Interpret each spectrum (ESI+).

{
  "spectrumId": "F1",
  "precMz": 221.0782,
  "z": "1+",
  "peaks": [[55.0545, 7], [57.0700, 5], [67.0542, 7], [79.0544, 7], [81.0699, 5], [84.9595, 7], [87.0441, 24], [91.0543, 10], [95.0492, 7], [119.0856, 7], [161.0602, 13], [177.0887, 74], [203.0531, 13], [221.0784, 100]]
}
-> C10H14NaO4+; most likely C10H14O4 as [M+Na]+. No structure assigned. RT = 292 s Energy setting: 60.
Assigned peaks: m/z 55.0545 C4H7+; m/z 57.0700 C4H9+; m/z 67.0542 C5H7+; m/z 79.0544 C6H7+; m/z 81.0699 C6H9+; m/z 87.0441 C4H7O2+; m/z 91.0543 C7H7+; m/z 95.0492 C6H7O+; m/z 119.0856 C9H11+; m/z 161.0602 C10H9O2+ (H5NaO2 lost); m/z 177.0887 C9H14NaO2+ (CO2 lost); m/z 221.0784 C10H14NaO4+ (precursor)

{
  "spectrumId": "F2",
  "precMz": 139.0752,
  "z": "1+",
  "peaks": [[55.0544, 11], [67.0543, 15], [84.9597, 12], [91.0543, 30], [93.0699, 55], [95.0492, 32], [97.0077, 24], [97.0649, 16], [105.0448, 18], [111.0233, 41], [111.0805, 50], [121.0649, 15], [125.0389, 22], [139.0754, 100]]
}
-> Composition C8H11O2+; not identified further. RT = 293 s Energy setting: 60.
Assigned peaks: m/z 55.0544 C4H7+ (C4H4O2 lost); m/z 67.0543 C5H7+ (C3H4O2 lost); m/z 91.0543 C7H7+ (CH4O2 lost); m/z 93.0699 C7H9+ (CH2O2 lost); m/z 95.0492 C6H7O+ (C2H4O lost); m/z 97.0649 C6H9O+ (C2H2O lost); m/z 111.0805 C7H11O+ (CO lost); m/z 121.0649 C8H9O+ (H2O lost); m/z 139.0754 C8H11O2+ (precursor)

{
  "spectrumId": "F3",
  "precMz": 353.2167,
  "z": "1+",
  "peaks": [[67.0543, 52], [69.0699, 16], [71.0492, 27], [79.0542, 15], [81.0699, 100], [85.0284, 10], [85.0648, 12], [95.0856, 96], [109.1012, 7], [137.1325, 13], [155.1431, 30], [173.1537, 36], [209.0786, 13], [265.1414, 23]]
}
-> C16H33O8+; most likely C16H32O8 as [M+H]+. No structure assigned. RT = 286 s Energy setting: 60.
Assigned peaks: m/z 67.0543 C5H7+; m/z 69.0699 C5H9+; m/z 71.0492 C4H7O+; m/z 79.0542 C6H7+; m/z 81.0699 C6H9+; m/z 85.0284 C4H5O2+; m/z 85.0648 C5H9O+; m/z 95.0856 C7H11+; m/z 109.1012 C8H13+; m/z 137.1325 C10H17+; m/z 155.1431 C10H19O+; m/z 173.1537 C10H21O2+

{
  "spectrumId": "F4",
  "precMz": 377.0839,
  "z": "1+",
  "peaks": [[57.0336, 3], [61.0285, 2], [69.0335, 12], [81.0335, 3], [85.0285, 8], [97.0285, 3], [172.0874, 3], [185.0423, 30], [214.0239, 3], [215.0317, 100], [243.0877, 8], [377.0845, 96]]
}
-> C16H18NaO9+; most likely C16H18O9 as [M+Na]+. No structure assigned. RT = 282 s Energy setting: 60.
Assigned peaks: m/z 69.0335 C4H5O+; m/z 85.0285 C4H5O2+; m/z 185.0423 C6H10NaO5+; m/z 215.0317 C10H8NaO4+; m/z 377.0845 C16H18NaO9+ (precursor)

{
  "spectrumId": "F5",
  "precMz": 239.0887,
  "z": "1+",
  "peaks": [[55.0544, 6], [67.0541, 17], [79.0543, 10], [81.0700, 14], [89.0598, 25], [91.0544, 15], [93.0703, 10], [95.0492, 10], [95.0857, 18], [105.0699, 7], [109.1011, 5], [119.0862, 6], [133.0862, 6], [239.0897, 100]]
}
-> Composition C10H16NaO5+; not identified further. This ion alone may not settle the call. RT = 296 s Energy setting: 60.
Assigned peaks: m/z 55.0544 C4H7+; m/z 67.0541 C5H7+; m/z 79.0543 C6H7+; m/z 81.0700 C6H9+; m/z 89.0598 C4H9O2+; m/z 91.0544 C7H7+; m/z 93.0703 C7H9+; m/z 95.0492 C6H7O+; m/z 95.0857 C7H11+; m/z 105.0699 C8H9+; m/z 109.1011 C8H13+; m/z 119.0862 C9H11+; m/z 133.0862 C6H13O3+; m/z 239.0897 C10H16NaO5+ (precursor)

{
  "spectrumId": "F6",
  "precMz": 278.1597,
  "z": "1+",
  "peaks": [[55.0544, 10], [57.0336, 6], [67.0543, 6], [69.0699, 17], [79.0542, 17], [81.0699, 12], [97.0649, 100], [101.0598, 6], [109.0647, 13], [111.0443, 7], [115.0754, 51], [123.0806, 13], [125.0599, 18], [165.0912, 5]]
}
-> Composition C12H24NO6+; not identified further. RT = 281 s Energy setting: 60.
Assigned peaks: m/z 55.0544 C4H7+; m/z 57.0336 C3H5O+; m/z 67.0543 C5H7+; m/z 69.0699 C5H9+; m/z 79.0542 C6H7+; m/z 81.0699 C6H9+; m/z 97.0649 C6H9O+; m/z 101.0598 C5H9O2+; m/z 109.0647 C7H9O+; m/z 111.0443 C6H7O2+; m/z 115.0754 C6H11O2+; m/z 123.0806 C8H11O+; m/z 125.0599 C7H9O2+; m/z 165.0912 C10H13O2+

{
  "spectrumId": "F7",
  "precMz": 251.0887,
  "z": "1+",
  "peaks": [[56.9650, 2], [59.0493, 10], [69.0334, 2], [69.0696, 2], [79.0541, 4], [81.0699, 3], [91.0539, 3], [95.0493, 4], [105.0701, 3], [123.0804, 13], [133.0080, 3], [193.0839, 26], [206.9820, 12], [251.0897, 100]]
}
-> Composition C11H16NaO5+; not identified further. This ion alone may not settle the call. RT = 296 s Energy setting: 60.
Assigned peaks: m/z 59.0493 C3H7O+; m/z 69.0334 C4H5O+; m/z 69.0696 C5H9+; m/z 79.0541 C6H7+; m/z 81.0699 C6H9+; m/z 91.0539 C7H7+; m/z 95.0493 C6H7O+; m/z 105.0701 C8H9+; m/z 123.0804 C8H11O+; m/z 193.0839 C9H14NaO3+ (C2H2O2 lost); m/z 251.0897 C11H16NaO5+ (precursor)

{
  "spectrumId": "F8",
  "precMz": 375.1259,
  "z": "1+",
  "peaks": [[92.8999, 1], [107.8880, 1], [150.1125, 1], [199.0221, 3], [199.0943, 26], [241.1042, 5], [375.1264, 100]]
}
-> C14H24NaO10+; most likely C14H24O10 as [M+Na]+. No structure assigned. RT = 279 s Energy setting: 60.
Assigned peaks: m/z 199.0221 C6H8NaO6+; m/z 199.0943 C8H16NaO4+; m/z 241.1042 C10H18NaO5+; m/z 375.1264 C14H24NaO10+ (precursor)

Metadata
Instrument: Thermo Q Exactive Orbitrap
Run type: pooled QC
Method: positive mode, data-dependent top5 MS2
This injection: chromatography: Reversed phase; ACQUITY UPLC BEH C18 (100 x 2.1mm,1.7um); material: Plant
Study: Metabolomics analysis of Cormus domestica (L.) fruits and the valorisation of an ethnobotanical heritage of culinary and medicinal uses in Italy
